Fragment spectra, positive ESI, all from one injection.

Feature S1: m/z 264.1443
over 40% | 200.1280 [C10H18NO3+ (CH2O2 + H2O lost)]
10 to 40% | 86.0972 [C5H12N+ (C6H10O6 lost)], 87.0328, 131.0571, 152.0578, 182.1173 [C10H16NO2+ (CH6O4 lost)], 201.1298, 228.1217, 246.1335 [C11H20NO5+ (H2O lost)]
up to 10% | 84.0454 [C4H6NO+ (C7H16O5 lost)], 88.0395 [C3H6NO2+ (C8H16O4 lost)], 96.0457, 98.0978, 99.0448 [C5H7O2+ (C6H15NO4 lost)], 114.0552 [C5H8NO2+ (C6H14O4 lost)], 120.0814 [C8H10N+ (C3H12O6 lost)], 128.1069 [C7H14NO+ (C4H8O5 lost)], 135.0291 [C4H7O5+ (C7H15NO lost)], 136.0620, 137.0476, 144.0657 [C6H10NO3+ (C5H12O3 lost)], 154.0489, 164.1073 [C10H14NO+ (CH8O5 lost)], 172.0600, 210.1130 [C11H16NO3+ (3 H2O lost)], 218.1383
Annotation?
Ion C11H22NO6+, likely [M+H]+ of C11H21NO6; structure open. Likely class: Carboxylic acids and derivatives. Observed at 1.0 min.
Ranked candidates for C11H21NO6 [M+H]+: CC(C)CC(NCC(=O)C(O)C(O)CO)C(=O)O (0.19); CC(C)CC(NCC1(O)OCC(O)C1O)C(=O)O (in silico) (0.16); none of these (0.65)

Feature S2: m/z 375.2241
over 40% | 173.1286 [C8H17N2O2+]
10 to 40% | 86.0977, 129.1028 [C6H13N2O+], 175.1078 [C7H15N2O3+], 201.1232 [C9H17N2O3+ (C7H14N2O3 lost)]
up to 10% | 84.0820 [C5H10N+], 120.0816 [C8H10N+], 128.1076 [C7H14NO+], 136.0741, 174.1313
Best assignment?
Ion C16H31N4O6+, likely [M+H]+ of C16H30N4O6; structure open. Observed at 3.3 min.

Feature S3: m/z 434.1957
over 40% | 109.1014 [C8H13+], 162.0221 [C5H8NO3S+]
10 to 40% | 107.0860 [C8H11+], 116.0173 [C4H6NOS+], 120.0813 [C8H10N+], 133.1018 [C10H13+], 141.0741 [C8H13S+], 144.0115 [C5H6NO2S+], 151.1114 [C10H15O+], 185.0992 [C10H17OS+]
up to 10% | 81.0717, 83.0868, 84.0458, 86.0978, 110.1057, 129.0655 [C5H9N2O2+], 129.1037, 130.0503 [C5H8NO3+], 139.0572 [C8H11S+], 142.0330 [C6H8NOS+], 142.0762, 143.1176 [C7H15N2O+], 145.0614 [C5H9N2O3+], 155.0886 [C9H15S+], 163.0265, 164.0192 [C4H6NO6+], 167.0883, 179.0482, 201.1239 [C9H17N2O3+], 285.1273 [C13H21N2O3S+ (C5H11NO4 lost)], 288.1254, 359.1611
Best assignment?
Ion C18H32N3O7S+, likely [M+H]+ of C18H31N3O7S; structure open. Observed at 4.0 min.
Ranked candidates for C18H31N3O7S [M+H]+: CCCCCC(CC=O)SCC(NC(=O)CCC(N)C(=O)O)C(=O)NCC(=O)O (0.30); none of these (0.70)

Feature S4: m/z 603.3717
over 40% | 242.1137 [C10H16N3O4+], 260.1244 [C10H18N3O5+], 345.2128, 373.2070
10 to 40% | 86.0976 [C5H12N+], 129.1034 [C6H13N2O+], 130.0862 [C6H12NO2+], 143.1191 [C7H15N2O+], 171.1140 [C8H15N2O2+], 175.1082 [C7H15N2O3+], 185.0924 [C8H13N2O3+], 185.1643, 203.1030 [C8H15N2O4+], 231.1704 [C11H23N2O3+], 243.1151, 270.1787 [C8H24N5O5+], 272.1587, 327.1994 [C10H27N6O6+], 444.2815 [C20H38N5O6+ (C7H13NO3 lost)], 472.2823 [C26H38N3O5+ (CH13N3O4 lost)]
up to 10% | 120.0811 [C8H10N+], 136.0757 [C8H10NO+], 173.1286 [C8H17N2O2+], 199.1822, 201.1229, 213.1580, 216.0974, 227.1760 [C12H23N2O2+], 244.1668 [C11H22N3O3+], 261.1269, 346.2152, 355.1975, 359.1908, 374.2107, 436.2549 [C20H38NO9+ (C7H13N5 lost)], 454.2647
Which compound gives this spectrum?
Ion C27H51N6O9+, likely [M+H]+ of C27H50N6O9; structure open. Observed at 4.1 min.

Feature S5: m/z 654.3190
over 40% | 302.1497
10 to 40% | 86.0981, 129.1019 [C6H13N2O+], 136.0775 [C5H11FNO2+], 188.0714, 201.1246 [C9H17N2O3+], 205.0966, 229.1535, 235.1184 [C9H13N7O+•], 303.1541
up to 10% | 104.0535, 110.0722, 120.0804 [C8H10N+], 147.1078, 155.0815 [C7H11N2O2+], 166.0605, 169.1340 [C9H17N2O+], 171.1128 [C8H15N2O2+], 183.1511, 184.0747, 186.1239 [C8H16N3O2+], 187.1107 [C6H12FN6+], 197.1306 [C7H18FN2O3+], 211.1427, 215.1389 [C10H19N2O3+], 236.1189, 256.1430 [C7H19FN5O4+], 300.1978, 322.1531 [C14H20N5O4+], 324.1702, 421.2262, 552.2662 [C34H35FN3O3+ (C2H6N4O lost)]
Identity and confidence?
Ion C36H41FN7O4+; neutral C36H40FN7O4, RDBE 20; structure open. Observed at 4.2 min.

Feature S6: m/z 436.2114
over 40% | 162.0219 [C5H8NO3S+]
10 to 40% | 116.0170 [C4H6NOS+], 144.0117 [C5H6NO2S+], 187.1150 [C10H19OS+], 290.1430 [C13H24NO4S+ (C5H10N2O3 lost)]
up to 10% | 111.1171 [C8H15+], 163.0256, 188.1177, 361.1794 [C16H29N2O5S+ (C2H5NO2 lost)]
What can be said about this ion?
Ion C18H34N3O7S+, likely [M+H]+ of C18H33N3O7S; structure open. Likely class: Carboxylic acids and derivatives. Observed at 4.2 min.
Ranked candidates for C18H33N3O7S [M+H]+: NC(CCC(=O)NC(CSCCCCCCCCO)C(=O)NCC(=O)O)C(=O)O (in silico) (0.15); CCCCCC(CCO)SCC(NC(=O)CCC(N)C(=O)O)C(=O)NCC(=O)O (in silico) (0.03); none of these (0.82)

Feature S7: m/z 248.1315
over 40% | 159.0838 [C8H15OS+ (C3H7NO2 lost)]
10 to 40% | 89.0068 [C3H5OS+ (C8H17NO2 lost)], 109.1018 [C8H13+ (C3H9NO3S lost)], 160.0862
up to 10% | 97.1008 [C7H13+ (C4H9NO3S lost)], 127.1122 [C8H15O+ (C3H7NO2S lost)], 161.0974 [C11H13O+ (H9NO2S lost)]
Identity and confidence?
Ion formula C11H22NO3S+; adduct and structure open. Likely class: Carboxylic acids and derivatives. Observed at 4.2 min.

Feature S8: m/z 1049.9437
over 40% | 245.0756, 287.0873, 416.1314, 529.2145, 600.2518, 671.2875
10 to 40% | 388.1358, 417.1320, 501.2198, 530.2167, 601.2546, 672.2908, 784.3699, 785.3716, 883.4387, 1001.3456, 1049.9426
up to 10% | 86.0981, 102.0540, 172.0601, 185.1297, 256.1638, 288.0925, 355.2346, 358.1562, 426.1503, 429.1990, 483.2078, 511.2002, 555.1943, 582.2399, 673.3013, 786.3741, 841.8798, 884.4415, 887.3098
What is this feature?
Not annotated. Observed at 4.3 min.

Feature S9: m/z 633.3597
over 40% | 120.0810 [C8H10N+], 185.0920 [C8H13N2O3+], 245.1288 [C14H17N2O2+], 298.1781, 314.1499 [C17H20N3O3+], 332.1615 [C17H22N3O4+], 417.2511, 427.2332 [C22H35O8+], 633.3599 [precursor]
10 to 40% | 86.0970 [C5H12N+], 167.0823 [C8H11N2O2+], 173.1267, 184.0732, 185.1643, 189.1233 [C8H17N2O3+], 201.1248 [C9H17N2O3+], 213.1585, 217.1329 [C11H15N5+•], 218.1342, 270.1808 [C11H22N6O2+•], 280.1646, 315.1564, 333.1629, 369.2485 [C17H37O8+], 397.2444 [C19H33N4O5+], 399.2389, 418.2479 [C23H34N2O5+•], 428.2366, 445.2440 [C20H35N3O8+•], 486.2921 [C22H40N5O7+ (C9H9NO lost)], 516.3179 [C27H42N5O5+ (C4H7NO3 lost)], 544.3114
up to 10% | 129.1017 [C6H13N2O+], 157.0984 [C7H13N2O2+], 299.1797, 446.2425
Best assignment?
Ion C31H49N6O8+, likely [M+H]+ of C31H48N6O8; structure open. Observed at 4.3 min.

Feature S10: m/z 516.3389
over 40% | 86.0979, 143.1182 [C7H15N2O+], 171.1137 [C8H15N2O2+], 215.1386, 233.1500 [C10H21N2O4+]
10 to 40% | 132.1029 [C6H14NO2+], 142.1231 [C8H16NO+], 187.1440 [C9H19N2O2+], 284.1967 [C14H26N3O3+], 385.2466 [C18H33N4O5+ (C6H13NO2 lost)]
up to 10% | 120.0811 [C8H10N+], 129.1020 [C6H13N2O+], 130.0498 [C5H8NO3+], 136.0773, 144.1214, 152.1064, 159.0918 [C10H11N2+], 169.1332 [C9H17N2O+], 172.1172, 197.1285 [C10H17N2O2+], 199.1450 [C10H19N2O2+], 201.1239 [C9H17N2O3+], 216.1418, 234.1518, 239.1732, 243.1337, 285.1984, 328.2256
Which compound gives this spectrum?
Ion C24H46N5O7+, likely [M+H]+ of C24H45N5O7; structure open. Observed at 4.3 min.

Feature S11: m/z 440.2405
over 40% | 184.0730 [C5H15NO4P+]
10 to 40% | 86.0985, 104.1079 [C5H14NO+], 440.2412 [precursor]
up to 10% | 84.0448 [C4H6NO+], 95.0872, 125.0014, 129.1018, 159.0897, 185.0769
What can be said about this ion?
[M+H]+ of PC 11:0, C19H38NO8P. Observed at 4.5 min.

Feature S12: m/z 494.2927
over 40% | 156.0325 [C3H10NO4S+]
10 to 40% | 138.0226 [C3H8NO3S+], 147.1172 [C11H15+], 161.1318, 175.1478 [C13H19+], 184.0751, 201.1644 [C15H21+], 215.1800 [C16H23+], 238.0736, 321.2571, 339.2709, 494.2928 [precursor]
up to 10% | 95.0866 [C7H11+], 107.0856 [C8H11+], 119.0874, 121.1012 [C9H13+], 145.1036, 149.1342, 157.0354, 158.0278 [C6H8NO2S+], 159.1199 [C9H19S+], 163.1491 [C12H19+], 175.1127 [C12H15O+], 177.1277 [C12H17O+], 185.1312, 189.1650 [C14H21+], 201.1211, 211.1465, 213.1606, 229.1920, 239.1823, 243.1765, 257.1899 [C18H25O+], 318.1336 [C17H20NO5+ (C10H24S lost)], 340.2692, 491.2581
Best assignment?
Ion C27H44NO5S+, likely [M+H-2H2O]+ of C27H47NO7S; structure open. Observed at 4.9 min.
Ranked candidates for C27H47NO7S [M+H-2H2O]+: CC(CCC(=O)NC(CO)CS(=O)(=O)O)C1CCC2C3C(O)CC4CC(O)CCC4(C)C3CCC12C (in silico) (0.11); CC(CCC(=O)NCC(O)CS(=O)(=O)O)C1CCC2C3C(O)CC4CC(O)CCC4(C)C3CCC12C (in silico) (0.08); CC(CCC(=O)NC(CO)CS(=O)(=O)O)C1CCC2C3CCC4CC(O)CCC4(C)C3CC(O)C12C (0.04); none of these (0.77)

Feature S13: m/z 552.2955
over 40% | 178.0145, 516.2755
10 to 40% | 160.0046 [C3H7NNaO3S+], 498.2628, 517.2788, 534.2855, 552.2939 [precursor]
up to 10% | 179.0165, 180.0107, 499.2706 [C24H44NaO7S+ (C3H3N lost)], 518.2803, 535.2896
What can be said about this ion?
Ion C27H47NNaO7S+, likely [M+Na]+ of C27H47NO7S; structure open. Observed at 4.9 min.
Ranked candidates for C27H47NO7S [M+Na]+: CC(CCC(=O)NC(CO)CS(=O)(=O)O)C1CCC2C3CCC4CC(O)CCC4(C)C3CC(O)C12C (0.24); CC(CCC(=O)NC(CO)CS(=O)(=O)O)C1CCC2C3C(O)CC4CC(O)CCC4(C)C3CCC12C (in silico) (0.11); none of these (0.65)

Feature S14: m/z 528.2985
over 40% | 156.0328 [C3H10NO4S+]
10 to 40% | 138.0220 [C3H8NO3S+], 510.2881 [C27H44NO6S+ (H2O lost)]
up to 10% | 157.0346, 158.0305 [C2H8NO7+], 337.2512, 355.2620, 492.2785 [C27H42NO5S+ (2 H2O lost)], 511.2905
Which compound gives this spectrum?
Ion C27H46NO7S+, likely [M+H]+ of C27H45NO7S; structure open. Observed at 5.0 min.
Ranked candidates for C27H45NO7S [M+H]+: CC(CCC(=O)NC(CO)CS(=O)(=O)O)C1CCC2C3C(=O)CC4CC(O)CCC4(C)C3CCC12C (in silico) (0.20); none of these (0.80)

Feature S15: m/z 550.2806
over 40% | 178.0148
10 to 40% | 160.0040, 184.0743 [C10H11NNaO+], 532.2706 [C27H43NNaO6S+ (H2O lost)], 533.2781 [C27H44NNaO6S+•], 550.2783 [precursor]
up to 10% | 86.0973 [C5H12N+], 104.1080 [C5H14NO+], 129.1050, 180.0091, 394.2728 [C24H37NNaO2+ (C3H8O5S lost)], 514.2631
What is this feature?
Ion C27H45NNaO7S+, likely [M+Na]+ of C27H45NO7S; structure open. Observed at 5.1 min.
Ranked candidates for C27H45NO7S [M+Na]+: CC(CCC(=O)NC(CO)CS(=O)(=O)O)C1CCC2C3C(O)CC4CC(=O)CCC4(C)C3CCC12C (in silico) (0.14); none of these (0.86)

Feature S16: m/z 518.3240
over 40% | 184.0735 [C5H15NO4P+], 401.3415
10 to 40% | 104.1076 [C5H14NO+], 402.3442, 518.3248 [precursor]
up to 10% | 86.0976 [C5H12N+], 125.0004 [C2H6O4P+], 161.1327 [C12H17+], 185.0765, 201.1642 [C15H21+], 203.1797 [C15H23+], 215.1799 [C16H23+], 500.3125
Annotation?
Fragments are those of a lysophosphatidylcholine. Mass fits LPC 18:3, C26H48NO7P, as [M+H]+. Observed at 6.1 min.

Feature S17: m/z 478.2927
over 40% | 184.0733 [C5H15NO4P+]
10 to 40% | 86.0979, 104.1074 [C5H14NO+], 337.2719
up to 10% | 124.9998 [C2H6O4P+], 299.2590 [C18H35O3+ (C5H10NO4P lost)], 306.2804 [C20H36NO+ (C3H9O6P lost)], 338.2800, 464.3167, 475.3813
Identity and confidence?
Ion formula C23H45NO7P+; adduct and structure open. Observed at 6.3 min.

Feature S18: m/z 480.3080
over 40% | 104.1079 [C5H14NO+], 184.0738 [C5H15NO4P+], 339.2907 [C21H39O3+ (C2H8NO4P lost)]
10 to 40% | 125.0008 [C2H6O4P+], 308.2935, 340.2926
up to 10% | 86.0975 [C5H12N+], 95.0874, 135.1181 [C10H15+], 155.0108 [C3H8O5P+]
Identity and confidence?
Ion formula C23H47NO7P+; adduct and structure open. Observed at 6.6 min.

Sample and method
Organism or sample type: Kyphosus vaigiensis
Acquired on: maXis
Preparation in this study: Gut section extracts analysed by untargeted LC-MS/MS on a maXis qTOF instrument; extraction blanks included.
Sample: material: pyloric caeca; setting: farmed; treatment: Sargassum diet
Title: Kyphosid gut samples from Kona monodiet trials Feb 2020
